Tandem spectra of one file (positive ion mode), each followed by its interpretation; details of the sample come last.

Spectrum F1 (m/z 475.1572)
60.9591,26
95.9514,30
165.0672,30
218.0547,79 C10H11NaO4+•
242.8976,33
248.0656,95 C11H13NaO5+•
249.0725,41 C11H14NaO5+
250.0815,36 C11H15NaO5+•
301.9234,29
348.8832,33
445.1471,139 C21H26NaO9+ (loss of CH2O)
475.1578,999 C22H28NaO10+ precursor
Assignment: C22H28NaO10+; most likely C22H28O10 as [M+Na]+. No structure assigned. Eluted at 174 s.
Candidates for C22H28O10 [M+Na]+, with the chance of each: COc1cc(C(O)C(CO)Oc2c(OC)cc(C(=O)CCO)cc2OC)cc(OC)c1O (in silico), p=0.11; COc1cc(C(O)C(CO)Oc2c(OC)cc(C3OC3CO)cc2OC)cc(OC)c1O (in silico), p=0.03; not listed, p=0.86

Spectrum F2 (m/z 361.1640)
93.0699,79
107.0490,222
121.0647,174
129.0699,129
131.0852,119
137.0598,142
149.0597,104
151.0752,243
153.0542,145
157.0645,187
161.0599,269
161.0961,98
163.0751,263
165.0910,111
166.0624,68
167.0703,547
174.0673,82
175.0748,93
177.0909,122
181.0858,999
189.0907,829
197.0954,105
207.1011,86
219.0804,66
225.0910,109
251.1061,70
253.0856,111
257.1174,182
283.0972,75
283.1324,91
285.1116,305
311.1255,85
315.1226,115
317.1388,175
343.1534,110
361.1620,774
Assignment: Not annotated. Eluted at 213 s.

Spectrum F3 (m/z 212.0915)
69.0337,21
73.0284,40
87.0440,723 C4H7O2+
98.0597,27
110.0117,24
119.0166,23
124.0866,25
126.0548,999 C6H8NO2+ (loss of C4H6O2)
146.0226,21
152.0710,26
161.0282,38
176.0704,29
180.0656,39
188.9244,34
191.0384,27
193.9295,44
194.0441,43
194.0809,74 C10H12NO3+ (loss of H2O)
212.0914,749 C10H14NO4+ precursor
Assignment: C10H14NO4+; most likely C10H13NO4 as [M+H]+. No structure assigned. Eluted at 22 s.
Candidates for C10H13NO4 [M+H]+, with the chance of each: 4-(3-hydroxy-2-methyl-4-oxo-1-pyridinyl)butanoic acid, Cc1c(O)c(=O)ccn1CCCC(=O)O, p=0.12; 4-[5-hydroxy-2-(hydroxymethyl)pyridin-1-ium-1-yl]butanoate, O=C([O-])CCC[n+]1cc(O)ccc1CO, p=0.04; not listed, p=0.84

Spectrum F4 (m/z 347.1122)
95.0490,35
99.0437,59 C5H7O2+
105.0334,31
109.0647,42 C7H9O+
119.0487,51 C8H7O+
135.0799,36
137.0596,37
147.0439,82 C9H7O2+
153.0540,75 C8H9O3+
154.0623,636 C8H10O3+•
161.0956,35
165.0547,169 C9H9O3+
167.0343,37
167.0695,44 C9H11O3+
175.0392,62 C10H7O3+
179.0701,291 C10H11O3+
181.0647,47 C13H9O+
193.0494,165 C10H9O4+
199.0750,62 C13H11O2+
207.0645,68 C11H11O4+
209.0602,37
227.0697,75 C14H11O3+
237.0541,52 C15H9O3+
255.0650,94 C15H11O4+ (loss of C3H8O3)
259.0967,104 C15H15O4+ (loss of C3H4O3)
283.0595,51 C16H11O5+ (loss of C2H8O2)
287.0905,72 C16H15O5+ (loss of C2H4O2)
289.1442,32
300.0608,45
301.1075,40
315.0858,999 C17H15O6+ (loss of CH4O)
319.1169,323 C17H19O6+ (loss of CO)
329.1020,66 C18H17O6+ (loss of H2O)
329.1711,44
332.0899,31
347.1112,260 C18H19O7+ precursor
Assignment: C18H19O7+; most likely C18H18O7 as [M+H]+. No structure assigned. Eluted at 216 s.

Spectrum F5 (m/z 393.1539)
73.0286,500 C3H5O2+
125.0597,728 C7H9O2+
151.0389,999 C8H7O3+
179.0699,502 C10H11O3+
197.0807,761 C10H13O4+
276.7885,59
Assignment: Ion formula C20H25O8+; adduct and structure open. Class: Organooxygen compounds. Eluted at 157 s.

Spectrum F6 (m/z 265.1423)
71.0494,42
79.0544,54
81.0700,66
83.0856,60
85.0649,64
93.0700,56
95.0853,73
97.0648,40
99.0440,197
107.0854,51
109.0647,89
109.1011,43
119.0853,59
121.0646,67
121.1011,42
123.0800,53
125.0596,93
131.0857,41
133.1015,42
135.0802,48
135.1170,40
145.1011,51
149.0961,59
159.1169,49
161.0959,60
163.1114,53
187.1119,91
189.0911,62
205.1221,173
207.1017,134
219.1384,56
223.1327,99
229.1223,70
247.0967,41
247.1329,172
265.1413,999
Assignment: Unassigned. Eluted at 184 s.

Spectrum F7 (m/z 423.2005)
105.0698,25
107.0493,40
131.0491,55 C9H7O+
133.0644,36
137.0597,22
145.0647,20
151.0754,30
161.0595,78 C10H9O2+
163.0753,155 C10H11O2+
167.0702,999 C9H11O3+
181.0857,54 C10H13O3+
187.0750,29
193.0858,183 C11H13O3+
201.0905,29
219.1006,22
233.1173,34
237.1115,26
423.1948,72
Assignment: Ion formula C22H31O8+; adduct and structure open. Class: Dibenzylbutane lignans. Eluted at 190 s.

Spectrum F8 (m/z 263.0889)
71.0494,60 C4H7O+
81.0701,65 C6H9+
93.0698,79 C7H9+
95.0491,87 C6H7O+
95.0854,100 C7H11+
99.0440,166 C5H7O2+
105.0696,52 C8H9+
107.0855,70 C8H11+
109.0647,121 C7H9O+
119.0853,93 C9H11+
121.0647,97 C8H9O+
121.1010,72 C9H13+
123.0440,52 C7H7O2+
123.0801,82 C8H11O+
125.0594,61 C7H9O2+
133.1012,93 C10H13+
135.0800,98 C9H11O+
137.0600,58 C8H9O2+
147.0796,56 C10H11O+
147.1166,77
149.0954,57 C10H13O+
157.1012,77
159.0799,77 C11H11O+
161.0959,133 C11H13O+
165.0911,56 C10H13O2+ (loss of C2H3NaO3)
175.1117,89
177.0911,62 C11H13O2+ (loss of CH3NaO3)
185.0962,59
203.1064,88
205.0860,133 C12H13O3+ (loss of H3NaO2)
217.1228,80
221.1170,77
231.0627,999 C11H12NaO4+ (loss of CH4O)
245.1166,120
245.1535,98
263.0890,826 C12H16NaO5+ precursor
Assignment: C12H16NaO5+; most likely C12H16O5 as [M+Na]+. No structure assigned. Eluted at 216 s.

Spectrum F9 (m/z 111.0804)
55.0182,154 C3H3O+ (loss of C4H8)
55.0547,877 C4H7+ (loss of C3H4O)
56.9650,51
65.0388,59 C5H5+ (loss of C2H6O)
69.0702,113 C5H9+ (loss of C2H2O)
69.9343,101
70.9420,461
83.0492,188 C5H7O+ (loss of C2H4)
83.0856,705 C6H11+ (loss of CO)
88.0044,108
88.9522,245
91.0539,86
93.0334,68
93.0697,204 C7H9+ (loss of H2O)
95.0491,54 C6H7O+ (loss of CH4)
97.0097,68
106.9631,104
111.0804,999 C7H11O+ precursor
Assignment: Ion formula C7H11O+; adduct and structure open. Eluted at 103 s.

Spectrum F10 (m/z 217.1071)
55.0183,41 C3H3O+
55.0547,661 C4H7+
57.0339,295 C3H5O+
67.0545,144 C5H7+
69.0338,62 C4H5O+
69.0702,150 C5H9+
79.0544,360 C6H7+
81.0700,189 C6H9+
83.0493,120 C5H7O+
83.0856,380 C6H11+
85.0650,21 C5H9O+
87.0441,35 C4H7O2+
97.1012,999 C7H13+
101.0595,50 C5H9O2+
101.0960,31 C6H13O+
107.0855,394 C8H11+
111.0439,130 C6H7O2+
125.0960,568 C8H13O+ (loss of C2H4O4)
127.0755,26
129.0546,49 C6H9O3+ (loss of C4H8O2)
143.1065,59 C8H15O2+ (loss of C2H2O3)
155.0702,360
173.0809,117
217.1081,146 C10H17O5+ precursor
Assignment: Level 3: related to the [M+H]+ ion of Azelaic acid, O=C(O)CCCCCCCC(=O)O, with +CO (+27.9949 Da). 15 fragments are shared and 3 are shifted. Ion C10H17O5+, neutral C10H16O5. The scaffold is a hypothesis. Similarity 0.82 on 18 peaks. Eluted at 165 s.

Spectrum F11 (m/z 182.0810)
56.9652,22
77.9874,22
80.9455,24
82.0650,38 C5H8N+
86.0601,44 C4H8NO+ (loss of C5H4O2)
87.0441,413 C4H7O2+ (loss of C5H5NO)
96.0443,488 C5H6NO+ (loss of C4H6O2)
97.0280,43 C5H5O2+ (loss of C4H7NO)
98.0599,20 C5H8NO+ (loss of C4H4O2)
112.0504,31
116.9658,61
122.0599,72 C7H8NO+ (loss of C2H4O2)
123.0437,40 C7H7O2+ (loss of C2H5NO)
130.9813,89
136.0753,284 C8H10NO+ (loss of CH2O2)
138.0553,43 C7H8NO2+ (loss of C2H4O)
144.9975,32
150.0549,92 C8H8NO2+ (loss of CH4O)
158.9737,25
159.0130,500
164.0703,501 C9H10NO2+ (loss of H2O)
165.0538,24 C9H9O3+ (loss of NH3)
182.0808,999 C9H12NO3+ precursor
Assignment: Ion formula C9H12NO3+; adduct and structure open. Eluted at 24 s.
Candidates for C9H11NO3 [M+H]+, with the chance of each: 4-(4-oxo-1-pyridinyl)butanoic acid, O=C(O)CCCn1ccc(=O)cc1, p=0.06; 4-(2-oxo-1-pyridinyl)butanoic acid, O=C(O)CCCn1ccccc1=O, p=0.04; O=C([O-])CCC[n+]1cccc(O)c1 (in silico), p=0.04; not listed, p=0.86

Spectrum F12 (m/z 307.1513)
71.0493,5
89.0596,66 C4H9O2+
93.0700,6
95.0856,5
99.0439,6
107.0852,5
109.0648,8 C7H9O+
116.1065,9
123.0803,9 C8H11O+
123.1164,6
133.0860,21 C6H13O3+
133.1012,7 C10H13+
135.0809,7 C9H11O+
137.0960,5
147.0800,5
149.0956,6
165.0905,5
167.0678,42 C7H12NaO3+
177.1115,9 C8H17O4+
181.0491,8 C9H9O4+
200.1458,13
233.0768,5
245.1148,15 C13H18NaO3+ (loss of C2H6O2)
249.1096,165 C12H18NaO4+ (loss of C3H6O)
249.1485,7 C15H21O3+ (loss of H3NaO2)
261.1500,5
289.1092,9
289.1410,76 C15H22NaO4+ (loss of H2O)
289.1736,9
307.1510,999 C15H24NaO5+ precursor
Assignment: C15H24NaO5+; most likely C15H24O5 as [M+Na]+. No structure assigned. Eluted at 182 s.
Candidates for C15H24O5 [M+Na]+, with the chance of each: Dihydroartemisinin, CC1CCC2C(C)C(O)OC3OC4(C)CCC1C32OO4, p=0.15; not listed, p=0.85

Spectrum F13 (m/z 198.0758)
66.9916,15
79.8982,20
87.0441,127 C4H7O2+
91.0142,15
112.0392,131 C5H6NO2+ (loss of C4H6O2)
122.0595,18 C7H8NO+ (loss of C2H4O3)
124.0394,29 C6H6NO2+ (loss of C3H6O2)
124.0758,18 C7H10NO+ (loss of C2H2O3)
126.0550,168 C6H8NO2+ (loss of C3H4O2)
136.0745,20
138.0545,38 C7H8NO2+ (loss of C2H4O2)
152.0703,79 C8H10NO2+ (loss of CH2O2)
160.2094,18
162.0542,19 C9H8NO2+ (loss of 2 H2O)
179.9909,22
180.0655,124 C9H10NO3+ (loss of H2O)
180.1006,28
198.0758,999 C9H12NO4+ precursor
Assignment: Ion formula C9H12NO4+; adduct and structure open. Eluted at 25 s.

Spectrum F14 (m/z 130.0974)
60.0560,183
70.0654,999 C4H8N+ (loss of CH4N2O)
71.0493,306 C4H7O+ (loss of CH5N3)
84.0444,253 C4H6NO+ (loss of CH6N2)
84.0808,156
88.0755,43 C4H10NO+ (loss of CH2N2)
89.9063,57
97.0076,61
102.0217,46
107.0007,43
112.0867,147 C5H10N3+ (loss of H2O)
130.0974,322 C5H12N3O+ precursor
Assignment: Ion formula C5H12N3O+; adduct and structure open. Eluted at 21 s.
Candidates for C5H11N3O [M+H]+, with the chance of each: 4-guanidinobutanal, N=C(N)NCCCC=O, p=0.24; 2-hydroxypyrrolidine-1-carboximidamide, N=C(N)N1CCCC1O, p=0.04; not listed, p=0.72

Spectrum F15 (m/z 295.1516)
69.0339,40 C4H5O+
71.0494,17 C4H7O+
81.0336,102 C5H5O+
81.0698,12 C6H9+
93.0700,12 C7H9+
95.0491,22 C6H7O+
95.0854,36 C7H11+
99.0440,37 C5H7O2+
109.0285,49 C6H5O2+
109.0649,15 C7H9O+
111.0805,14 C7H11O+
119.0858,21 C9H11+
121.1013,20 C9H13+
123.0807,17 C8H11O+
125.0597,57 C7H9O2+
125.0957,20 C8H13O+
127.1117,39 C8H15O+
149.0956,12 C10H13O+
151.0389,259 C8H7O3+
151.0739,13
155.1061,18 C9H15O2+
163.1119,16 C11H15O+
165.0895,18
179.0682,16 C8H12NaO3+
181.1219,17 C11H17O2+
191.1070,29 C12H15O2+
209.1169,100 C12H17O3+ (loss of C2H7NaO2)
211.0752,60
235.0748,25
237.0895,58
237.1105,30 C11H18NaO4+ (loss of C3H6O)
253.0860,36
259.1107,14
277.1209,33
277.1442,28
295.1518,999 C14H24NaO5+ precursor
Assignment: Ion formula C14H24NaO5+; adduct and structure open. Another ion of the same compound would help confirm this. Eluted at 172 s.

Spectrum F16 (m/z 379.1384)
99.0440,21
107.0489,25
109.0644,25
121.0648,36
147.0435,25
153.0542,36
167.0704,141 C9H11O3+
171.0642,38
179.0701,259 C10H11O3+
181.0494,897 C9H9O4+
181.0843,105
193.0846,24
195.0817,21
207.0650,999 C11H11O4+
241.0852,52 C15H13O3+
269.0807,34
273.1119,61 C16H17O4+
301.1076,85 C17H17O5+ (loss of C2H6O3)
333.1332,135 C18H21O6+ (loss of CH2O2)
Assignment: C19H23O8+; most likely C19H22O8 as [M+H]+. No structure assigned. Eluted at 180 s.
Candidates for C19H22O8 [M+H]+, with the chance of each: COc1cc(C(=O)C(CO)c2cc(OC)c(O)c(OC)c2)cc(OC)c1O, p=0.19; COc1cc(C(=O)C(CO)Oc2c(OC)cccc2OC)cc(OC)c1O, p=0.07; not listed, p=0.74

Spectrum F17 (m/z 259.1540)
55.0547,92 C4H7+
57.0339,195 C3H5O+
67.0546,97 C5H7+
69.0335,24
69.0702,297 C5H9+
73.0648,21
79.0543,138 C6H7+
81.0700,353 C6H9+
83.0492,92 C5H7O+
83.0854,27
93.0698,276 C7H9+
95.0854,146 C7H11+
97.0647,181 C6H9O+
97.1011,232 C7H13+
107.0854,78 C8H11+
111.1167,119 C8H15+
119.0849,34
121.0646,38
121.1011,761 C9H13+
125.0957,30
131.0854,75 C10H11+
139.1116,999 C9H15O+
149.0961,99 C10H13O+
157.1008,23
157.1220,42 C9H17O2+
167.1058,38
185.1170,133 C10H17O3+ (loss of C3H6O2)
199.1472,34
203.1275,779 C10H19O4+ (loss of C3H4O)
215.1267,60 C11H19O4+ (loss of C2H4O)
241.1427,27
259.1527,624 C13H23O5+ precursor
Assignment: Ion formula probably C13H23O5+. Eluted at 212 s.
Candidates for C13H22O5 [M+H]+, with the chance of each: 10-(oxiran-2-ylmethoxy)-10-oxodecanoic acid, O=C(O)CCCCCCCCC(=O)OCC1CO1, p=0.25; not listed, p=0.75

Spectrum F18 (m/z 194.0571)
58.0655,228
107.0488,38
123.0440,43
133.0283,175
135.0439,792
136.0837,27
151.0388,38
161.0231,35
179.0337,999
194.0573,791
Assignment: Unassigned. Eluted at 129 s.

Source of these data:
Instrument: Q Exactive
Sample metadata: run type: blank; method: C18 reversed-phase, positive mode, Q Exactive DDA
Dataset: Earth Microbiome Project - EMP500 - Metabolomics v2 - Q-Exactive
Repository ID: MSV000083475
